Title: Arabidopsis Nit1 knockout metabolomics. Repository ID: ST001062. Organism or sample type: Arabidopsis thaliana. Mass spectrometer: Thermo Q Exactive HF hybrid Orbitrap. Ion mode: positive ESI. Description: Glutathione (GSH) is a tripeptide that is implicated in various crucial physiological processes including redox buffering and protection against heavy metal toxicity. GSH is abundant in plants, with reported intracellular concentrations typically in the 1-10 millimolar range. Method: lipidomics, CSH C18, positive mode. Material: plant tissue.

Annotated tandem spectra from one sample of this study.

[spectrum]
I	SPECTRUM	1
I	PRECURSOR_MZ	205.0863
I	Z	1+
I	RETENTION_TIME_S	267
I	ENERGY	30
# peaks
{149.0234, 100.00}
The ion is C12H13O3+. Estimated probability 0.97.
Possible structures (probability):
  4-acetyl-2-prop-2-enoxybenzaldehyde, C=CCOc1cc(C(C)=O)ccc1C=O as [M+H]+: 0.06
  Monobutyl phthalate, CCCCOC(=O)c1ccccc1C(=O)O as [M+H-H2O]+: 0.04
  none of these: 0.90

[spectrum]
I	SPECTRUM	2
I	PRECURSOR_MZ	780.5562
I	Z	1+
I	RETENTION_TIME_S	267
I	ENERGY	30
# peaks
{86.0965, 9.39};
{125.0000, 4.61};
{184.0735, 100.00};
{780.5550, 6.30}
Peaks explained: 184.0735 C5H15NO4P+, 125.0000 C2H6O4P+, 86.0965 C5H12N+. Lipid: PC 36:5 (C44H78NO8P, [M+H]+). Sum composition; the individual chains are not resolved.

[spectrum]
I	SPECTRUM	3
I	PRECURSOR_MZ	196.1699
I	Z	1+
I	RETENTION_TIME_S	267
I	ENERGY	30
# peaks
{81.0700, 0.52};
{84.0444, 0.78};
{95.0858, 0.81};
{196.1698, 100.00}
Peaks explained: 95.0858 C7H11+, 84.0444 C4H6NO+, 81.0700 C6H9+. The ion is C12H22NO+. Estimated probability 1.00.

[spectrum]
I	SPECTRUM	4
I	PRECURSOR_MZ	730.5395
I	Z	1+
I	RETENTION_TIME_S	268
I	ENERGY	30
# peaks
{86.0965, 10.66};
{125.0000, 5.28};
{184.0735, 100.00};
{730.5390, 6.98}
Fragment formulas: 184.0735 C5H15NO4P+, 125.0000 C2H6O4P+, 86.0965 C5H12N+. The ion is C40H77NO8P+. Class: Glycerophospholipids. Estimated probability 1.00.

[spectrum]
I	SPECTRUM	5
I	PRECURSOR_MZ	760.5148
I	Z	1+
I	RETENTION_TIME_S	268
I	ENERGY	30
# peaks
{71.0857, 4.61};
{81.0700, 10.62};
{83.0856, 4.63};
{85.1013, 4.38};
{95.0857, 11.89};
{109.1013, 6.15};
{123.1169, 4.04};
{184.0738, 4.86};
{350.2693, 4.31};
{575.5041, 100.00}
phosphatidylserine; PS 34:2; C40H74NO10P; [M+H]+.

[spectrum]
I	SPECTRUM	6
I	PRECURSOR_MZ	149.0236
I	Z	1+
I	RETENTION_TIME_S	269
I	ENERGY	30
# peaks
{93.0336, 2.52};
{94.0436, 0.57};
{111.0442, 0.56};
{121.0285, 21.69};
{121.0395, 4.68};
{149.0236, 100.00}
Assigned ions: 121.0285 C7H5O2+, 93.0336 C6H5O+. The ion is C8H5O3+. Estimated probability 1.00.

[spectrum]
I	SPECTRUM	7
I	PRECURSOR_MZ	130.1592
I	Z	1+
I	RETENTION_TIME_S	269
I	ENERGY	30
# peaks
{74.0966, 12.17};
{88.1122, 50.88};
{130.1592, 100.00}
The ion is C8H20N+. Class: Organonitrogen compounds. Estimated probability 1.00.

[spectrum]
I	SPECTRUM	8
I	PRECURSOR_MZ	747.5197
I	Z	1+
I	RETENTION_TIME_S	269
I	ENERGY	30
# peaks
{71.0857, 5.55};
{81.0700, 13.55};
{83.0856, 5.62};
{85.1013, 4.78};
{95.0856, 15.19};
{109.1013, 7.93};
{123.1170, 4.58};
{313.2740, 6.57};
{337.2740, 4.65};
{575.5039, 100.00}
C40H76O10P+; most likely C40H75O10P as [M+H]+. No structure assigned. Class: Glycerophospholipids. Estimated probability 0.96.

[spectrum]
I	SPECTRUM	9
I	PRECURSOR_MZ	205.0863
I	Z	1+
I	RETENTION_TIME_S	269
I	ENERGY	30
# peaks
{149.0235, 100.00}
The ion is C12H13O3+. Estimated probability 0.98.

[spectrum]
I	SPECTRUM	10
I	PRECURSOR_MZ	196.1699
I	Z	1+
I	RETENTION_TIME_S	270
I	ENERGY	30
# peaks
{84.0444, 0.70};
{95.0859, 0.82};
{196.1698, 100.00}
Peaks explained: 95.0859 C7H11+, 84.0444 C4H6NO+. The ion is C12H22NO+. Estimated probability 0.99.

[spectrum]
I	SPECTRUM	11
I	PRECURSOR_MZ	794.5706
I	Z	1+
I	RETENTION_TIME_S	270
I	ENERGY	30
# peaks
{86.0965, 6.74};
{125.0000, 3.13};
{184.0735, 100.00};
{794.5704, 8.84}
Peaks explained: 184.0735 C5H15NO4P+, 86.0965 C5H12N+. C45H81NO8P+; most likely C45H80NO8P as [M+H]+. No structure assigned. Class: Glycerophospholipids. Estimated probability 1.00.

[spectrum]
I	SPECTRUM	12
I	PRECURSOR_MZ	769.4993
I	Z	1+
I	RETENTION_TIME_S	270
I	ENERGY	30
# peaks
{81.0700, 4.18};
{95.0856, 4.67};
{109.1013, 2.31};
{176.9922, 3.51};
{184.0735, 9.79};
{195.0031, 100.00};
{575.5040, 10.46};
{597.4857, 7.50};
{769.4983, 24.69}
C40H75NaO10P+; most likely C40H75O10P as [M+Na]+. No structure assigned. Class: Glycerophospholipids. Estimated probability 0.96.

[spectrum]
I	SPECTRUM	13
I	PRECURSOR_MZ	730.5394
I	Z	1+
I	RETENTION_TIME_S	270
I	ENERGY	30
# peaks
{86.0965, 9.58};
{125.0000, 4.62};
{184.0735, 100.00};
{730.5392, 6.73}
The ion is C40H77NO8P+. Class: Glycerophospholipids. Estimated probability 1.00.

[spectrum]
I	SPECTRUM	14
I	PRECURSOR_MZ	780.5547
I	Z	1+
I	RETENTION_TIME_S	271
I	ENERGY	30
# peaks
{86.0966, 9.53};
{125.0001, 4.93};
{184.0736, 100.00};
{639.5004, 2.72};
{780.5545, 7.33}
Fragments: 184.0736 C5H15NO4P+, 125.0001 C2H6O4P+, 86.0966 C5H12N+. phosphatidylcholine; PC 36:5; C44H78NO8P; [M+H]+.

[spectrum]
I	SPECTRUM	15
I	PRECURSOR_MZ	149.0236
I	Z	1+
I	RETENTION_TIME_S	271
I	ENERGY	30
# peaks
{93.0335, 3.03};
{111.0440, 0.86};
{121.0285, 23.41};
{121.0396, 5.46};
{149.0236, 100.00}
The ion is C8H5O3+. Estimated probability 1.00.

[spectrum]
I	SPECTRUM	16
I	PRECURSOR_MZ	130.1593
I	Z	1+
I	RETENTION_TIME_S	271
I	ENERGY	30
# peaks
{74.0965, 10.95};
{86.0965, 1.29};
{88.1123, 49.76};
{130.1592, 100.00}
Peaks explained: 88.1123 C5H14N+, 74.0965 C4H12N+. The ion is C8H20N+. Class: Organonitrogen compounds. Estimated probability 1.00.

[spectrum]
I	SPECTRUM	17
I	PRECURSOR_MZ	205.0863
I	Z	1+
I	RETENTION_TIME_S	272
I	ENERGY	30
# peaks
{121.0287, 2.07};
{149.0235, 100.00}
The ion is C12H13O3+. Estimated probability 0.98.

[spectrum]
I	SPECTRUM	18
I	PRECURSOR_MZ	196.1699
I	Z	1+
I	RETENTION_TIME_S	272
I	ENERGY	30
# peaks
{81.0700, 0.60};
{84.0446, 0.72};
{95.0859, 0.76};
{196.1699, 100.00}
Fragment formulas: 95.0859 C7H11+, 84.0446 C4H6NO+, 81.0700 C6H9+. The ion is C12H22NO+. Estimated probability 1.00.

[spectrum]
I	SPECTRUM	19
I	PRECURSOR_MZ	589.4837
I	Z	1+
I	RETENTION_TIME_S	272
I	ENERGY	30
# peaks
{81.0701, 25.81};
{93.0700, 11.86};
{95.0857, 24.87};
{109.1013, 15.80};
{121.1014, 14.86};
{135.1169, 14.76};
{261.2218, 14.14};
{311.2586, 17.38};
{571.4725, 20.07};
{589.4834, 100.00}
The ion is C37H65O5+. Class: Glycerolipids. Estimated probability 0.95.

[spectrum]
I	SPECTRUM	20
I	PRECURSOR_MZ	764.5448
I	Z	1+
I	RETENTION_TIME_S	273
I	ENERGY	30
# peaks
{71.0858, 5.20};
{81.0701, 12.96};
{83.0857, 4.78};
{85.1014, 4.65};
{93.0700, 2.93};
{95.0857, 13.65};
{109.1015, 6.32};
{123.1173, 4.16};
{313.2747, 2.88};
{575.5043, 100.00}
Fragments are those of a phosphatidylglycerol (or its isomer BMP). Mass fits PG 34:2, C40H75O10P, as [M+NH4]+.

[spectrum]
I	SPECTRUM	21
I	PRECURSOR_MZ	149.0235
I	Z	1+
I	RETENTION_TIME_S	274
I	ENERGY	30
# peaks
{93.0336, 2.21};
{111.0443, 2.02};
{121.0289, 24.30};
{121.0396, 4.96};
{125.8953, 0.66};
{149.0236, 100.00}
The ion is C8H5O3+. Estimated probability 1.00.

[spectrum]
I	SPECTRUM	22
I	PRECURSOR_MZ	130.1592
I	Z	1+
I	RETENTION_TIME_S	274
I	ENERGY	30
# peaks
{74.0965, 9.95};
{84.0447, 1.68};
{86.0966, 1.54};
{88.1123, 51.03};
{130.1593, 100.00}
The ion is C8H20N+. Class: Organonitrogen compounds. Estimated probability 1.00.

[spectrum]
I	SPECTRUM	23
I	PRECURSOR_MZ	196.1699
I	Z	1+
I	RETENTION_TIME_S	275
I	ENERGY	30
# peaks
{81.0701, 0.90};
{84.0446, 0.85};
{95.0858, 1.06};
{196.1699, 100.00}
The ion is C12H22NO+. Estimated probability 1.00.

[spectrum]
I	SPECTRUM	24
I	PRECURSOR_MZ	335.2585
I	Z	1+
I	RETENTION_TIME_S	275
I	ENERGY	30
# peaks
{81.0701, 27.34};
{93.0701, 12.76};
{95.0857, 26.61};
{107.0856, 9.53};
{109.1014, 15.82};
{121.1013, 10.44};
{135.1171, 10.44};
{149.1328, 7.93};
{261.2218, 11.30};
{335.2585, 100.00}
The ion is C21H35O3+. May be an in-source fragment. Estimated probability 1.00.

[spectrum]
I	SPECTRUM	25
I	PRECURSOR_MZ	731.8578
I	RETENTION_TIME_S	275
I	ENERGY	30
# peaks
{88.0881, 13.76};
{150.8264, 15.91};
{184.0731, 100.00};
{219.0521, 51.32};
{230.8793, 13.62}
Unassigned.

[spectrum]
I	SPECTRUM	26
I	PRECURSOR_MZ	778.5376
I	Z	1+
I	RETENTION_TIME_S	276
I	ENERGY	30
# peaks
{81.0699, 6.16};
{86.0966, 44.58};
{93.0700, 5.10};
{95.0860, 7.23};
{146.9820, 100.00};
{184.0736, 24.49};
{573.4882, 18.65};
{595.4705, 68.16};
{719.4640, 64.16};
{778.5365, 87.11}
C42H78NNaO8P+; most likely C42H78NO8P as [M+Na]+. No structure assigned. Class: Glycerophospholipids. Estimated probability 0.96.

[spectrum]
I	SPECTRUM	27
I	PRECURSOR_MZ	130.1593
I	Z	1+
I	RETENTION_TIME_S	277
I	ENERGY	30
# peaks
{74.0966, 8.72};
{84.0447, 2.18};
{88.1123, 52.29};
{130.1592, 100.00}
Main product ions: 88.1123 C5H14N+, 74.0966 C4H12N+. The ion is C8H20N+. Class: Organonitrogen compounds. Estimated probability 1.00.

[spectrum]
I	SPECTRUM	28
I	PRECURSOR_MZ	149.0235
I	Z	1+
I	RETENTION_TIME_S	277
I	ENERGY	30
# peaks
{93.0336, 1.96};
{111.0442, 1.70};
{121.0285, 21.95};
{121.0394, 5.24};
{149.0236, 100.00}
Fragments: 121.0285 C7H5O2+, 93.0336 C6H5O+. The ion is C8H5O3+. May be an in-source fragment. Estimated probability 1.00.

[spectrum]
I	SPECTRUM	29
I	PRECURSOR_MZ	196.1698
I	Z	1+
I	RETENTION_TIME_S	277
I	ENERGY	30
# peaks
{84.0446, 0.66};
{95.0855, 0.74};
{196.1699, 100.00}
The ion is C12H22NO+. Estimated probability 0.99.

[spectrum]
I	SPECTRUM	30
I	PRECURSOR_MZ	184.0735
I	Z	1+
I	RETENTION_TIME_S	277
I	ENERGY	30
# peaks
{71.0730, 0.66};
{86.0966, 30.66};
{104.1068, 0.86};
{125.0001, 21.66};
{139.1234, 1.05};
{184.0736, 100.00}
The ion is C5H15NO4P+. May be an in-source fragment. Estimated probability 1.00.
